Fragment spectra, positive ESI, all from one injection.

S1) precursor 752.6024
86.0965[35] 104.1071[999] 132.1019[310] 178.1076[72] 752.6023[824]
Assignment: Best ion formula, uncertain: C44H82NO8+. Eluted at 23.0 min.
Peak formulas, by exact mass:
- 104.1071 C5H14NO+
- 132.1019 C6H14NO2+
- 178.1076 C7H16NO4+
- 752.6023 C44H82NO8+ (precursor)

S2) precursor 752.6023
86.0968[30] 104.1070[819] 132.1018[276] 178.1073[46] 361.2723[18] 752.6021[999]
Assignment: Best ion formula, uncertain: C44H82NO8+. Eluted at 23.2 min.
Peak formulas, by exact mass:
- 104.1070 C5H14NO+
- 132.1018 C6H14NO2+
- 178.1073 C7H16NO4+
- 752.6021 C44H82NO8+ (precursor)

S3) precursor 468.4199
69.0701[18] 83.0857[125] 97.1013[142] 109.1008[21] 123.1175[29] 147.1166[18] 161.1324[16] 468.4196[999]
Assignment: Level 4: C32H53NO | [M+H]+. Eluted at 23.1 min.
Peak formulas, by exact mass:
- 69.0701 C5H9+
- 83.0857 C6H11+
- 97.1013 C7H13+
- 109.1008 C8H13+
- 123.1175 C9H15+
- 147.1166 C11H15+
- 161.1324 C12H17+
- 468.4196 C32H54NO+ (precursor)

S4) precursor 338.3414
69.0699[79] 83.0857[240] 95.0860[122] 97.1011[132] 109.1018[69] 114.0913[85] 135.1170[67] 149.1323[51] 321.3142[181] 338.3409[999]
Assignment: C22H43NO, [M+H]+: FA 22:1 amide or an isomer (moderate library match). Eluted at 23.7 min.
Peak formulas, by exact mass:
- 69.0699 C5H9+
- 83.0857 C6H11+
- 95.0860 C7H11+
- 97.1011 C7H13+
- 109.1018 C8H13+
- 114.0913 C6H12NO+
- 135.1170 C10H15+
- 149.1323 C11H17+
- 321.3142 C22H41O+ loss of NH3
- 338.3409 C22H44NO+ (precursor)

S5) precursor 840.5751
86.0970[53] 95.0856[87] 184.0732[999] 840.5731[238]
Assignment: Composition C46H83NO10P+; not identified further. Class: Glycerophospholipids. Eluted at 23.9 min.
Peak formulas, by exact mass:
- 86.0970 C5H12N+
- 95.0856 C7H11+
- 184.0732 C5H15NO4P+
- 840.5731 C46H83NO10P+ (precursor)

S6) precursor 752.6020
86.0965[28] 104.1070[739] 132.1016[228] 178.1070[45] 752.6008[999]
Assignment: Best ion formula, uncertain: C44H82NO8+. Eluted at 23.5 min.
Peak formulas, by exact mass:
- 104.1070 C5H14NO+
- 132.1016 C6H14NO2+
- 178.1070 C7H16NO4+
- 752.6008 C44H82NO8+ (precursor)

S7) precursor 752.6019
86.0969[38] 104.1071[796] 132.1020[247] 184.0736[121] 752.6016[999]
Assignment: Best ion formula, uncertain: C44H82NO8+. Eluted at 23.8 min.
Peak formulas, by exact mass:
- 86.0969 C5H12N+
- 104.1071 C5H14NO+
- 132.1020 C6H14NO2+
- 184.0736 C9H12O4+•
- 752.6016 C44H82NO8+ (precursor)

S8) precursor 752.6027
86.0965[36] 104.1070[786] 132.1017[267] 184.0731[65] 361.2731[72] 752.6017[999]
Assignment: Best ion formula, uncertain: C44H82NO8+. Eluted at 23.7 min.
Peak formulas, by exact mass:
- 86.0965 C5H12N+
- 104.1070 C5H14NO+
- 132.1017 C6H14NO2+
- 361.2731 C23H37O3+
- 752.6017 C44H82NO8+ (precursor)

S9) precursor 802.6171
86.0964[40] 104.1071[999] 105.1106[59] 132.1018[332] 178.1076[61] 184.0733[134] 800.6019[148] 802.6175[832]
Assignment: C48H84NO8+; most likely C48H83NO8 as [M+H]+. No structure assigned. Class: Glycerolipids. Eluted at 22.9 min.
Peak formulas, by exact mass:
- 104.1071 C5H14NO+
- 132.1018 C6H14NO2+
- 178.1076 C7H16NO4+
- 184.0733 C9H12O4+•
- 802.6175 C48H84NO8+ (precursor)

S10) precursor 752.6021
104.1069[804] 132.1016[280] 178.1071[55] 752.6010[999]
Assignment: Best ion formula, uncertain: C44H82NO8+. Eluted at 23.5 min.
Peak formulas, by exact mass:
- 104.1069 C5H14NO+
- 132.1016 C6H14NO2+
- 178.1071 C7H16NO4+
- 752.6010 C44H82NO8+ (precursor)

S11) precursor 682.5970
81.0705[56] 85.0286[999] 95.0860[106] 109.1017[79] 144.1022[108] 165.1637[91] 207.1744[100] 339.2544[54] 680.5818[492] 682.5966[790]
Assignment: Precursor ion composition C41H80NO6+; no structure assigned. Eluted at 23.2 min.
Peak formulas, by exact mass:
- 81.0705 C6H9+
- 85.0286 C4H5O2+
- 95.0860 C7H11+
- 109.1017 C8H13+
- 165.1637 C12H21+
- 207.1744 C14H23O+
- 339.2544 C20H35O4+
- 682.5966 C41H80NO6+ (precursor)

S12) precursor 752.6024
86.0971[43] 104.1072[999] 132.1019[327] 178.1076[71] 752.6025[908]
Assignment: Best ion formula, uncertain: C44H82NO8+. Eluted at 23.5 min.
Peak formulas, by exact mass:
- 86.0971 C5H12N+
- 104.1072 C5H14NO+
- 132.1019 C6H14NO2+
- 178.1076 C7H16NO4+
- 752.6025 C44H82NO8+ (precursor)

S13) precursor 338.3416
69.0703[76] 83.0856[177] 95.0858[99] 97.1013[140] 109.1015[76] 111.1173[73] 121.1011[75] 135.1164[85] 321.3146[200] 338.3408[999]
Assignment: Tentative: FA 22:1 amide (C22H43NO, [M+H]+). Eluted at 23.5 min.
Peak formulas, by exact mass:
- 69.0703 C5H9+
- 83.0856 C6H11+
- 95.0858 C7H11+
- 97.1013 C7H13+
- 109.1015 C8H13+
- 111.1173 C8H15+
- 121.1011 C9H13+
- 135.1164 C10H15+
- 321.3146 C22H41O+ loss of NH3
- 338.3408 C22H44NO+ (precursor)

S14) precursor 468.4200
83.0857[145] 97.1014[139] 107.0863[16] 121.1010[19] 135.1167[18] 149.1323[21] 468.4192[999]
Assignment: Ion C32H54NO+; neutral C32H53NO, RDBE 7; structure open. Eluted at 22.9 min.
Peak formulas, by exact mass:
- 83.0857 C6H11+
- 97.1014 C7H13+
- 107.0863 C8H11+
- 121.1010 C9H13+
- 135.1167 C10H15+
- 149.1323 C11H17+
- 468.4192 C32H54NO+ (precursor)

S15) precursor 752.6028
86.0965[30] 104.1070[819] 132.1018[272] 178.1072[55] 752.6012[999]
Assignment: Best ion formula, uncertain: C44H82NO8+. Eluted at 23.2 min.
Peak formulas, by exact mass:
- 104.1070 C5H14NO+
- 132.1018 C6H14NO2+
- 178.1072 C7H16NO4+
- 752.6012 C44H82NO8+ (precursor)

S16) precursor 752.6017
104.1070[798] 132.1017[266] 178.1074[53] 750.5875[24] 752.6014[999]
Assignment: Best ion formula, uncertain: C44H82NO8+. Eluted at 23.0 min.
Peak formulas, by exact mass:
- 104.1070 C5H14NO+
- 132.1017 C6H14NO2+
- 178.1074 C7H16NO4+
- 752.6014 C44H82NO8+ (precursor)

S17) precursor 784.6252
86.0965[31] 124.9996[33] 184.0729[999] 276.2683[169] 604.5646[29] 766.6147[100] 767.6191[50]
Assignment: Level 4: C45H87NO7P+. Eluted at 23.9 min.
Peak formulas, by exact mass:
- 184.0729 C5H15NO4P+
- 276.2683 C19H34N+
- 766.6147 C45H85NO6P+ loss of H2O

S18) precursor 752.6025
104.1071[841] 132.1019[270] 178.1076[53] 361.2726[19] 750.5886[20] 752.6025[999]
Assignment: Best ion formula, uncertain: C44H82NO8+. Eluted at 23.0 min.
Peak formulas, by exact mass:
- 104.1071 C5H14NO+
- 132.1019 C6H14NO2+
- 178.1076 C7H16NO4+
- 752.6025 C44H82NO8+ (precursor)

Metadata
Species: Orbicella faveolata
MS platform: impact II
Study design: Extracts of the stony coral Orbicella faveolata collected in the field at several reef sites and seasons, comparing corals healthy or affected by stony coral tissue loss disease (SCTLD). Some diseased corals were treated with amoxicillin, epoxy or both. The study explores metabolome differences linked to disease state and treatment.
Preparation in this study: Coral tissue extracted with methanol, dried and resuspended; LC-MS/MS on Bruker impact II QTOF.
Setting: Looe
Time: Summer
Health: healthy (SCTLD absent)
Material: coral tissue extract
Treatment: amoxicillin
Study: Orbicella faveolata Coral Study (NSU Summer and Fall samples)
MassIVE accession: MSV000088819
